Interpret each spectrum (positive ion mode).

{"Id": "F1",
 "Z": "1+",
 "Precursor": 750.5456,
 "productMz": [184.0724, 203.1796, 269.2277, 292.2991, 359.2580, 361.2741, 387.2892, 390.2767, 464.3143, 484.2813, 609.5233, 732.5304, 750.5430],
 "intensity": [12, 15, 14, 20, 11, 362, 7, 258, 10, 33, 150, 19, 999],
 "ann": ["", "C15H23+", "", "C20H38N+", "", "C23H37O3+", "", "C20H41NO4P+", "", "C25H43NO6P+", "", "C43H75NO6P+ (H2O lost)", "precursor"]}
-> Likely formula C43H76NO7P ([M+H]+, ion C43H77NO7P+). Likely class: Glycerophospholipids. (p = 0.99). RT 408 s.

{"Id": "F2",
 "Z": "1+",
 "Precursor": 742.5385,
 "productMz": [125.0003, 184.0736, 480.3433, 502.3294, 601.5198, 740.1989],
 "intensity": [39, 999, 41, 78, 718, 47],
 "ann": ["", "C5H15NO4P+", "C24H51NO6P+", "C26H49NO6P+", "C39H69O4+ (C2H8NO4P lost)", ""]}
-> Ion formula C41H77NO8P+; adduct and structure open. Likely class: Glycerophospholipids. (p = 0.98). RT 390 s.

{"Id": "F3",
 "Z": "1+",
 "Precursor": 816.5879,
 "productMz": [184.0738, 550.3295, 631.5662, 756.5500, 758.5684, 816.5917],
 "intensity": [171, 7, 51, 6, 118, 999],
 "ann": ["C5H15NO4P+", "C30H49NO6P+", "C41H75O4+ (C7H8NO3P lost)", "", "", "precursor"]}
-> ether phosphatidylcholine; PC O-40:8; C48H82NO7P; [M+H]+. RT 392 s.

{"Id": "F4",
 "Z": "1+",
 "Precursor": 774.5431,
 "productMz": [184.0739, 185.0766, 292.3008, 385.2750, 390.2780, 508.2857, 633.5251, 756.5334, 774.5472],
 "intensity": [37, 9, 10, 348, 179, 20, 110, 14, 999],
 "ann": ["C5H15NO4P+", "", "", "C25H37O3+", "", "C27H43NO6P+", "C43H69O3+ (C2H8NO4P lost)", "", "precursor"]}
-> Ion formula C45H77NO7P+; adduct and structure open. Likely class: Glycerophospholipids. (p = 1.00). RT 398 s.

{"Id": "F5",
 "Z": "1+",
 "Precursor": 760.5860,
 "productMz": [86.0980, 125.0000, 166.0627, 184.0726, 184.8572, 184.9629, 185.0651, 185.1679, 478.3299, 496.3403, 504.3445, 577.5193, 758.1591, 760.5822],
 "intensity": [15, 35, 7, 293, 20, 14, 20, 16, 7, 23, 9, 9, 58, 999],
 "ann": ["", "C2H6O4P+", "", "C5H15NO4P+", "", "", "", "", "", "C24H51NO7P+", "", "", "", "precursor"]}
-> phosphatidylcholine; PC 34:1; C42H82NO8P; [M+H]+. Sum composition; the individual chains are not resolved. RT 398 s.

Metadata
Organism: Homo sapiens
Study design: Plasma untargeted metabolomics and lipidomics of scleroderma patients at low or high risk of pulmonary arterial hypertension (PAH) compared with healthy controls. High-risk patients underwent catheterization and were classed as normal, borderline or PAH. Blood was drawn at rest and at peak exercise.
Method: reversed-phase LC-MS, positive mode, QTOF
Treatment: peak exercise
Material: plasma
Clinical group: scleroderma, low risk of PAH
Title: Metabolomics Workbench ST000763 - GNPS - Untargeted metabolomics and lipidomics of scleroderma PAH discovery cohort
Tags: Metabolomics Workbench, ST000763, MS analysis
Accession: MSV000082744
